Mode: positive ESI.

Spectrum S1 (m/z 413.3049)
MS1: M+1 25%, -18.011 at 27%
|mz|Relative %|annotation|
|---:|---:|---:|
|95.0857|6.3|C7H11+|
|105.0700|4.1|C8H9+|
|111.0441|6.1||
|129.0544|4.3||
|145.1012|8.3|C11H13+|
|159.1168|5.9|C12H15+|
|161.1324|5.8|C12H17+|
|199.1476|4.4|C15H19+|
|201.1638|4.0|C15H21+|
|202.0777|6.4||
|213.1639|8.3|C16H21+|
|227.1796|5.2|C17H23+|
|239.1790|4.7|C18H23+|
|241.1951|4.5|C18H25+|
|255.2109|4.4|C19H27+|
|267.2107|5.7||
|377.2861|4.3||
|395.2945|100.0|C27H39O2+ (H2O lost)|
|396.2981|19.8||
|413.3046|31.2|C27H41O3+ (precursor)|
-> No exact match. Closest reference: trihydroxycholestanoic acid, CC(CCCC(C)C1CCC2C3C(O)CC4CC(O)CCC4(C)C3CC(O)C12C)C(=O)O ([M+H-2H2O]+ 415.3207), shifted by -2.0157 (-H2). Ion formula C27H41O3+. The link is tentative. Observed at 20.8 min. Collision energy 25.

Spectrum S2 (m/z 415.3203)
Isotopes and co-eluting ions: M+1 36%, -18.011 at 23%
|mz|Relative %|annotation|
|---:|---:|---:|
|119.0856|6.3|C9H11+|
|145.1011|6.8|C11H13+|
|213.1636|5.2|C16H21+|
|227.1794|5.0|C17H23+|
|255.2101|5.0|C19H27+|
|379.3005|4.5|C27H39O+ (2 H2O lost)|
|396.2981|6.7||
|397.3100|100.0|C27H41O2+ (H2O lost)|
|398.3138|20.6||
|415.3205|34.9|C27H43O3+ (precursor)|
-> Ion formula C27H43O3+; adduct and structure open. Class: Steroids and steroid derivatives. Estimated probability 1.00. Observed at 20.8 min. Collision energy 25.

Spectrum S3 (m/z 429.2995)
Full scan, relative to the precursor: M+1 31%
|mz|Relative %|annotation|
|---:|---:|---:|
|81.0700|4.7|C6H9+|
|95.0856|7.9|C7H11+|
|107.0856|6.8|C8H11+|
|109.1014|6.6|C8H13+|
|121.1012|5.2|C9H13+|
|123.1165|5.7|C9H15+|
|129.0545|7.5|C6H9O3+|
|135.1168|9.2|C10H15+|
|147.1168|5.4|C11H15+|
|149.1324|5.1|C11H17+|
|161.1326|10.9|C12H17+|
|163.1485|4.6|C12H19+|
|165.0911|13.8|C10H13O2+|
|175.1480|8.2|C13H19+|
|189.1638|9.2|C14H21+|
|201.1640|6.6|C15H21+|
|202.0777|9.1||
|203.1798|5.0|C15H23+|
|215.1795|8.7|C16H23+|
|243.2115|6.9|C18H27+|
|257.2266|10.2|C19H29+|
|267.1598|5.3|C15H23O4+|
|293.1749|5.1|C17H25O4+|
|347.2221|8.8|C21H31O4+ (C6H10 lost)|
|367.3006|5.1|C26H39O+ (CH2O3 lost)|
|372.4056|4.4||
|385.3102|11.0|C26H41O2+ (CO2 lost)|
|429.3005|100.0|C27H41O4+ (precursor)|
-> Ion formula probably C27H41O4+. Estimated probability 0.51. Observed at 21.0 min. Collision energy 25.

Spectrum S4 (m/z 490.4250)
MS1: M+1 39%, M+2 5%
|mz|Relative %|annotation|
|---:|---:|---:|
|165.0910|100.0|C10H13O2+|
|166.0944|7.2||
|202.0777|4.2||
|429.3726|5.1|C29H49O2+ (C2H7NO lost)|
-> Ion formula C31H56NO3+; adduct and structure open. Class: Prenol lipids. Estimated probability 0.96. Observed at 21.0 min. Collision energy 25.

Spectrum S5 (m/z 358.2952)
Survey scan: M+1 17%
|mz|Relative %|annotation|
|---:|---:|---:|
|74.0601|19.4|C3H8NO+|
|81.0701|4.6|C6H9+|
|95.0856|4.1|C7H11+|
|102.0550|30.0|C4H8NO2+|
|109.1012|4.4|C8H13+|
|120.0654|100.0|C4H10NO3+|
|202.0777|8.2||
|358.2958|20.0|C20H40NO4+ (precursor)|
-> Thr-C16:0, C20H39NO4, [M+H]+, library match (level 2). SMILES CCCCCCCCCCCCCCCC(=O)NC(C(=O)O)C(C)O The spectrum does not place double bonds or branches. Observed at 21.1 min. Collision energy 25.

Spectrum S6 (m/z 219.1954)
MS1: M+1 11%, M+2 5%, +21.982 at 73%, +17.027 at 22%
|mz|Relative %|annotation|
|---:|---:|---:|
|53.0308|21.3||
|55.0543|38.6|C4H7+|
|57.0699|55.0|C4H9+|
|89.0597|100.0||
|101.0964|21.1|C6H13O+|
|114.9715|46.3||
|137.9874|29.5||
|176.0514|19.2||
|202.0777|54.2||
-> Ion C12H27O3+, likely [M+H]+ of C12H26O3; structure open. Class: Organooxygen compounds. Estimated probability 0.95. Observed at 21.5 min. Collision energy 25.

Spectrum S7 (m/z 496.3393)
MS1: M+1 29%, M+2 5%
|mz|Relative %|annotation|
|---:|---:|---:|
|184.0733|100.0|C5H15NO4P+|
|185.0770|4.9||
|381.3147|4.2||
|399.3261|6.0||
|417.3365|7.1||
|496.3394|4.8|C24H51NO7P+ (precursor)|
-> Ion formula C24H51NO7P+; adduct and structure open. Class: Glycerophospholipids. Estimated probability 0.99. Observed at 21.6 min. Collision energy 25.

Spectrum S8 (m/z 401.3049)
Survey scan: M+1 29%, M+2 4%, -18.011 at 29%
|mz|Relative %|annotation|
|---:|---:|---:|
|63.0672|5.3||
|114.1080|5.4||
|129.0904|5.9|C7H13O2+|
|150.9297|6.9||
|150.9364|7.0||
|164.1903|5.3||
|199.1477|13.6|C15H19+|
|202.0777|14.2||
|209.1327|7.2|C16H17+|
|211.1481|8.9|C16H19+|
|213.1639|7.1|C16H21+|
|224.0263|5.5||
|227.1428|9.7|C16H19O+|
|245.0507|6.3||
|285.1891|6.5||
|314.3658|5.1||
|319.2426|15.6|C24H31+ (C2H10O3 lost)|
|337.2531|22.8|C24H33O+ (C2H8O2 lost)|
|383.2951|100.0|C26H39O2+ (H2O lost)|
|383.3308|13.4||
|384.2982|15.9||
|401.3052|25.4|C26H41O3+ (precursor)|
-> Ion formula C26H41O3+; adduct and structure open. Estimated probability 0.93. Observed at 21.7 min. Collision energy 25.

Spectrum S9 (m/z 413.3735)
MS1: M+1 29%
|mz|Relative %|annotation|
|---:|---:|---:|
|84.0809|95.1|C5H10N+|
|129.1022|3.8|C6H13N2O+|
|130.0863|12.6|C6H12NO2+|
|147.1127|11.7|C6H15N2O2+|
|350.3415|12.9|C23H44NO+ (CH5NO2 lost)|
|413.3736|100.0|C24H49N2O3+ (precursor)|
-> Level 2: Lys-C18:0 | C24H48N2O3 | [M+H]+ | C(CCCCCCCCC)CCCCCCCC(=O)NC(CCCCN)C(=O)O The spectrum does not place double bonds or branches. Observed at 21.8 min. Collision energy 25.

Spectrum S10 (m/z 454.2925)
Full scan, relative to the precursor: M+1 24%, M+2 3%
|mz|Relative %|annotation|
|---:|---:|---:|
|155.0103|4.7|C3H8O5P+|
|282.2791|6.5|C18H36NO+|
|313.2736|100.0|C19H37O3+|
|314.2769|14.6||
|393.2396|6.1|C19H38O6P+ (C2H7NO lost)|
|436.2819|19.4|C21H43NO6P+ (H2O lost)|
|454.2923|20.9|C21H45NO7P+ (precursor)|
-> Level 3: LPE 16:0 | C21H44NO7P | [M+H]+. The spectrum gives chain length, not branching or attachment site. Observed at 21.9 min. Collision energy 25.

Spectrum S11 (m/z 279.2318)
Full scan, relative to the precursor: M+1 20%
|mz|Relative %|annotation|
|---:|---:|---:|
|57.0699|4.6|C4H9+|
|67.0543|48.9|C5H7+|
|69.0700|7.1|C5H9+|
|77.0461|5.0||
|81.0699|78.6|C6H9+|
|83.0858|7.8|C6H11+|
|93.0700|4.6|C7H9+|
|95.0855|100.0|C7H11+|
|97.1012|5.8|C7H13+|
|108.1020|4.8||
|109.1011|93.9|C8H13+|
|110.1050|6.0||
|121.1010|5.3|C9H13+|
|123.1167|50.2|C9H15+|
|135.1168|8.0|C10H15+|
|137.1323|15.8|C10H17+|
|147.1166|6.5|C11H15+|
|149.0231|94.6||
|150.0262|8.6||
|161.1324|6.0|C12H17+|
|164.9612|5.8||
|179.1429|7.1|C12H19O+|
|187.1479|7.1||
|199.0616|4.7||
|202.0777|12.6||
|223.1692|7.1|C14H23O2+ (C4H8 lost)|
|261.2215|6.9|C18H29O+ (H2O lost)|
|279.2319|81.8|C18H31O2+ (precursor)|
-> Ion formula C18H31O2+; adduct and structure open. Class: Fatty Acyls. Estimated probability 1.00. Observed at 22.0 min. Collision energy 25.

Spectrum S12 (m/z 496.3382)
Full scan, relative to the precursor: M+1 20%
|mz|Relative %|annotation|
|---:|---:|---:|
|86.0965|7.3|C5H12N+|
|104.1070|70.8|C5H14NO+|
|105.1104|20.0||
|184.0733|100.0|C5H15NO4P+|
|185.0767|29.4||
|186.0777|7.6||
|479.3320|14.6||
|480.3344|5.4||
-> Level 3: LPC 16:0 | C24H50NO7P | [M+H]+. Branching and the place of the chain on the backbone are not determined. Observed at 22.0 min. Collision energy 25.

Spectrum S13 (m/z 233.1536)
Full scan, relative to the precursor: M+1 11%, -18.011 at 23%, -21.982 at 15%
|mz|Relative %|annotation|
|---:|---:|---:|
|55.9583|17.1||
|73.0283|22.4|C3H5O2+|
|78.0691|18.4||
|83.0856|32.7|C6H11+|
|91.0542|21.2|C7H7+|
|91.9667|17.3||
|102.0440|19.8||
|106.8807|18.8||
|117.0700|38.1|C9H9+|
|121.0583|20.5||
|131.0854|81.4|C10H11+|
|135.0442|22.9|C8H7O2+ (C7H14 lost)|
|145.0645|37.8|C10H9O+ (C5H12O lost)|
|145.1009|44.9|C11H13+ (C4H8O2 lost)|
|150.9128|19.5||
|150.9321|24.7||
|150.9389|26.3||
|157.1017|22.0|C12H13+ (C3H8O2 lost)|
|159.0803|34.4|C11H11O+ (C4H10O lost)|
|159.1163|18.4|C12H15+ (C3H6O2 lost)|
|187.1480|28.2|C14H19+ (CH2O2 lost)|
|195.8170|17.3||
|197.1327|31.5|C15H17+ (2 H2O lost)|
|202.0777|40.9||
|215.1428|100.0|C15H19O+ (H2O lost)|
|233.1538|63.1|C15H21O2+ (precursor)|
-> Ion formula C15H21O2+; adduct and structure open. Estimated probability 1.00. Observed at 22.1 min. Collision energy 25.

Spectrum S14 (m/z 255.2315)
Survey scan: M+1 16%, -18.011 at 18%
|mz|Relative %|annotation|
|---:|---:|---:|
|55.0542|39.2|C4H7+|
|57.0699|68.9|C4H9+|
|67.0543|15.8|C5H7+|
|69.0699|80.2|C5H9+|
|71.0856|57.3|C5H11+|
|81.0699|52.1|C6H9+|
|83.0855|79.3|C6H11+|
|85.1012|32.6|C6H13+|
|93.0699|40.4|C7H9+|
|95.0855|55.2|C7H11+|
|97.0647|43.3|C6H9O+|
|97.1011|76.6|C7H13+|
|107.0855|49.3|C8H11+|
|109.1011|38.1|C8H13+|
|111.0804|29.2|C7H11O+|
|111.1168|26.0|C8H15+|
|121.1010|62.5|C9H13+|
|123.1167|29.7|C9H15+|
|125.0961|34.4|C8H13O+|
|135.1168|79.7|C10H15+|
|139.1116|43.1|C9H15O+|
|149.1324|55.6||
|153.1273|27.6|C10H17O+|
|163.1479|35.8||
|167.1429|20.1|C11H19O+ (C5H12O lost)|
|181.1585|18.6|C12H21O+ (C4H10O lost)|
|219.2108|100.0|C16H27+ (2 H2O lost)|
|237.2212|62.1|C16H29O+ (H2O lost)|
-> Ion formula C16H31O2+; adduct and structure open. Class: Fatty Acyls. Estimated probability 1.00. Observed at 22.2 min. Collision energy 25.

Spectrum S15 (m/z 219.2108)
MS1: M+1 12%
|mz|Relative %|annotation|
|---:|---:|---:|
|63.0339|12.6||
|81.0700|22.1|C6H9+|
|93.0700|14.0|C7H9+|
|95.0858|18.2|C7H11+|
|109.1012|14.3|C8H13+|
|121.1011|43.1|C9H13+ (C7H14 lost)|
|123.1170|15.3|C9H15+ (C7H12 lost)|
|135.1169|46.9|C10H15+ (C6H12 lost)|
|137.9876|16.4||
|149.1325|28.7|C11H17+ (C5H10 lost)|
|163.1481|20.6|C12H19+ (C4H8 lost)|
|198.1861|12.5||
|202.0777|30.3||
|219.2109|100.0|C16H27+ (precursor)|
-> Ion formula C16H27+; adduct and structure open. Estimated probability 1.00. Observed at 22.2 min. Collision energy 25.

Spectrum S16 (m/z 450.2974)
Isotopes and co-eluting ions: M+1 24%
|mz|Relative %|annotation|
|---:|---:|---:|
|69.0699|6.2||
|91.9122|5.7||
|95.0858|7.9|C7H11+|
|98.9840|6.0|H4O4P+|
|109.1009|5.8|C8H13+|
|127.9541|5.3||
|144.8285|6.3||
|150.9343|11.8||
|150.9583|7.2||
|155.0107|6.5|C3H8O5P+|
|168.8525|5.9||
|173.0208|9.0||
|198.0529|7.7|C5H13NO5P+|
|200.1270|6.2||
|202.0777|14.1||
|242.1174|5.4||
|278.2844|100.0|C19H36N+|
|279.2876|15.7||
|296.2950|61.6|C19H38NO+|
|297.2979|10.1||
|376.2614|13.0|C19H39NO4P+ (C3H6O2 lost)|
|432.2881|30.4|C22H43NO5P+ (H2O lost)|
|433.2922|7.0||
|450.2983|99.0|C22H45NO6P+ (precursor)|
-> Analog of LPE O-16:1; mass difference +12.0000, +C. That gives C22H44NO6P ([M+H]+). The link is tentative. Observed at 22.3 min. Collision energy 25.

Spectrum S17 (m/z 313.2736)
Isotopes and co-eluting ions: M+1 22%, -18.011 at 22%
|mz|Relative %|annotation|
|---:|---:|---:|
|69.0699|16.9|C5H9+|
|81.0698|26.6|C6H9+|
|83.0857|23.6|C6H11+|
|85.0648|13.6|C5H9O+|
|91.0543|100.0|C7H7+|
|92.0576|15.2||
|95.0856|24.5|C7H11+|
|97.1012|15.8|C7H13+|
|98.9841|56.2||
|123.1168|17.8|C9H15+|
|149.0232|56.1||
|150.9282|14.5||
|150.9515|12.7||
|150.9612|13.9||
|161.1323|19.0|C12H17+|
|185.9217|11.8||
|202.0777|33.8||
|207.9369|11.9||
|245.2268|47.4|C18H29+ (CH8O3 lost)|
|263.2371|70.6|C18H31O+ (CH6O2 lost)|
|280.2405|11.9||
|295.2634|20.6|C19H35O2+ (H2O lost)|
-> Ion formula C19H37O3+; adduct and structure open. Estimated probability 0.98. Observed at 22.4 min. Collision energy 25.

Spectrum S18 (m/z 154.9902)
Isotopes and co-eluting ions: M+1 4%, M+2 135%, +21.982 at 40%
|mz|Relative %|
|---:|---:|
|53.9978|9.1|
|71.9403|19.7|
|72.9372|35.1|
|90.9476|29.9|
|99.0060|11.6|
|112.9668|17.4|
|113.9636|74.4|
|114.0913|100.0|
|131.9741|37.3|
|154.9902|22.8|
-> No annotation. Observed at 22.5 min. Collision energy 25.

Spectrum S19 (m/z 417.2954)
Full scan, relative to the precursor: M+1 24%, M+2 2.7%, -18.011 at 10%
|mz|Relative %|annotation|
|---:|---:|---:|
|106.0499|44.8|C3H8NO3+|
|116.0342|5.4|C4H6NO3+|
|145.0606|78.0|C5H9N2O3+|
|163.0713|15.3|C5H11N2O4+|
|187.0712|4.9|C7H11N2O4+|
|237.2212|27.1|C16H29O+|
|266.2478|12.8|C17H32NO+|
|284.2582|13.4|C17H34NO2+|
|294.2424|4.3|C18H32NO2+|
|312.2531|100.0|C18H34NO3+|
|313.2565|11.8||
|381.2746|16.4|C21H37N2O4+ (2 H2O lost)|
|399.2851|80.6|C21H39N2O5+ (H2O lost)|
|400.2883|13.3||
-> Ion C21H41N2O6+, likely [M+H]+ of C21H40N2O6; structure open. Class: Carboxylic acids and derivatives. Estimated probability 0.99. Observed at 22.5 min. Collision energy 25.
Possible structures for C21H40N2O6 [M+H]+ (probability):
- CCCCCCCCCCCCCC(O)CC(=O)NCC(=O)NC(CO)C(=O)O (in silico): 0.20
- CC(C)CCCCCCCCCCC(O)CC(=O)NCC(=O)NC(CO)C(=O)O (in silico): 0.04
- other: 0.76

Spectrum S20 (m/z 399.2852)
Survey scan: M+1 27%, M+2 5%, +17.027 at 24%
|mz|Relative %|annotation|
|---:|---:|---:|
|71.0855|18.5|C5H11+|
|78.0101|6.7||
|85.1011|16.2|C6H13+|
|99.9727|6.4||
|101.0597|13.3|C5H9O2+|
|110.9624|6.4||
|111.0440|23.9|C6H7O2+|
|116.0340|8.9|C4H6NO3+|
|129.0546|57.4|C6H9O3+|
|137.0596|29.1|C8H9O2+|
|142.1225|6.2|C8H16NO+|
|145.0605|100.0|C5H9N2O3+|
|147.0651|29.7||
|150.8985|6.0||
|150.9193|7.3||
|150.9312|10.0||
|177.0905|9.0|C11H13O2+|
|189.2349|6.5||
|202.0777|17.8||
|255.1957|24.2|C15H27O3+|
|284.7831|9.4||
|353.7440|7.8||
|381.2758|14.0|C21H37N2O4+ (H2O lost)|
|399.2860|50.9|C21H39N2O5+ (precursor)|
-> Ion formula C21H39N2O5+; adduct and structure open. This ion alone may not settle the call. Estimated probability 0.97. Observed at 22.5 min. Collision energy 25.

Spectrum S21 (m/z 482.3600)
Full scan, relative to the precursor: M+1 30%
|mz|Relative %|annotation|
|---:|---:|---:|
|86.0966|7.5|C5H12N+|
|104.1070|100.0|C5H14NO+|
|124.9999|4.2|C2H6O4P+|
|184.0732|13.8|C5H15NO4P+|
|482.3601|84.4|C24H53NO6P+ (precursor)|
-> LPC O-16:0, C24H52NO6P, [M+H]+ (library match). Branching and the place of the chain on the backbone are not determined. Observed at 22.7 min. Collision energy 25.

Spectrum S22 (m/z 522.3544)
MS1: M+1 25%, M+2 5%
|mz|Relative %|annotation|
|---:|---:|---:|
|104.1070|69.5|C5H14NO+|
|112.9743|5.1||
|150.9298|7.3||
|150.9366|9.6||
|158.8430|5.7||
|184.0733|100.0|C5H15NO4P+|
|201.0878|6.3|C6H18O5P+|
|202.0777|15.2||
|384.0851|7.2||
|464.5136|5.6||
|504.3469|11.1||
|517.6024|5.8||
|522.3564|73.9|C26H53NO7P+ (precursor)|
-> Level 3: LPC 18:1 | C26H52NO7P | [M+H]+. The chain is known only by its carbons and double bonds. Observed at 22.7 min. Collision energy 25.

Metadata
Source: Homo sapiens
Acquired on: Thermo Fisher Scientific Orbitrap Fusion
Clinical group: maternal vitamin D deficient (25-D <20 ng/mL)
Extract: methanol
Material: infant stool
Sample metadata: chromatography: Reversed phase; Phenomenex Luna C18 (100 mm x 1 mm, 3-micron, 100 angstrom Pore); sample source: Infant Stool MS Ionization; vitamin d status: Low
Data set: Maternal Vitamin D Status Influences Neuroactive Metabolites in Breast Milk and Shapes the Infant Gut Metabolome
